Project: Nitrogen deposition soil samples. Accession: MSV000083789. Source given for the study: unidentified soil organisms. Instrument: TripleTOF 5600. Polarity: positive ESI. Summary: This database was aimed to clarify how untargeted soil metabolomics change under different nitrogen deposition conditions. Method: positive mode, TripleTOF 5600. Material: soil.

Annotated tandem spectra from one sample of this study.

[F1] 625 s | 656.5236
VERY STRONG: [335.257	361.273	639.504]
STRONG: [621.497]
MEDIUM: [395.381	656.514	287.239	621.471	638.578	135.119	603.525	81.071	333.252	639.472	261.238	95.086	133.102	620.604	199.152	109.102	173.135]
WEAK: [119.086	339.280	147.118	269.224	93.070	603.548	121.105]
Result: Tentative composition C41H70NO5+.
Annotated peaks: 93.070 C7H9+ | 95.086 C7H11+ | 109.102 C8H13+ | 119.086 C9H11+ | 133.102 C10H13+ | 147.118 C11H15+ | 287.239 C20H31O+ | 335.257 C21H35O3+ | 361.273 C23H37O3+ | 603.525 C38H69NO4+•

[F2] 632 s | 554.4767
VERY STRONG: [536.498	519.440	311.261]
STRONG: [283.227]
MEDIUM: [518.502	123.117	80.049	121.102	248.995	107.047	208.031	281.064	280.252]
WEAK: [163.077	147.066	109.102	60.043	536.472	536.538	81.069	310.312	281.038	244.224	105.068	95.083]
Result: Lipid: DG 14:1_16:1 (C33H60O5, [M+NH4]+).
Annotated peaks: 80.049 C5H6N+ | 81.069 C6H9+ | 109.102 C8H13+ | 121.102 C9H13+ | 123.117 C9H15+ | 147.066 C6H11O4+ | 283.227 C17H31O3+ | 310.312 C20H40NO+ | 519.440 C33H59O4+ (loss of H2O + NH3)

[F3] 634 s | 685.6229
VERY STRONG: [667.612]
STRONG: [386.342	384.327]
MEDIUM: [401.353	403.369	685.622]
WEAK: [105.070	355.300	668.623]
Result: Tentative composition C44H81N2O3+. Class: Fatty Acyls. Estimated probability 0.88.
Annotated peaks: 105.070 C8H9+ | 355.300 C25H39O+ | 384.327 C26H42NO+ | 386.342 C26H44NO+ | 401.353 C26H45N2O+ | 403.369 C26H47N2O+ | 667.612 C44H79N2O2+ (loss of H2O) | 685.622 precursor

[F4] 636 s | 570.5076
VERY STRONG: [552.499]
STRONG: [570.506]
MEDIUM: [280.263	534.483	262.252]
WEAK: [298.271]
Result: The ion is C34H68NO5+. Class: Sphingolipids. Estimated probability 1.00.
Annotated peaks: 262.252 C18H32N+ | 280.263 C18H34NO+ | 552.499 C34H66NO4+ (loss of H2O) | 570.506 precursor

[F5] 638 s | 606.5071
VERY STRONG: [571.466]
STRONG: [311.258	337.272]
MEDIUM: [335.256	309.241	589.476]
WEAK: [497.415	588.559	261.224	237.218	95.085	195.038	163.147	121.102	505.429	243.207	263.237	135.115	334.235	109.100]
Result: Fragments are those of a diacylglycerol. Mass fits DG 34:4, C37H64O5, as [M+NH4]+. Only the total of carbons and double bonds is known.
Annotated peaks: 95.085 C7H11+ | 121.102 C9H13+ | 163.147 C12H19+ | 263.237 C18H31O+ | 309.241 C19H33O3+ | 311.258 C19H35O3+ | 334.235 C20H32NO3+ | 335.256 C21H35O3+ | 337.272 C21H37O3+
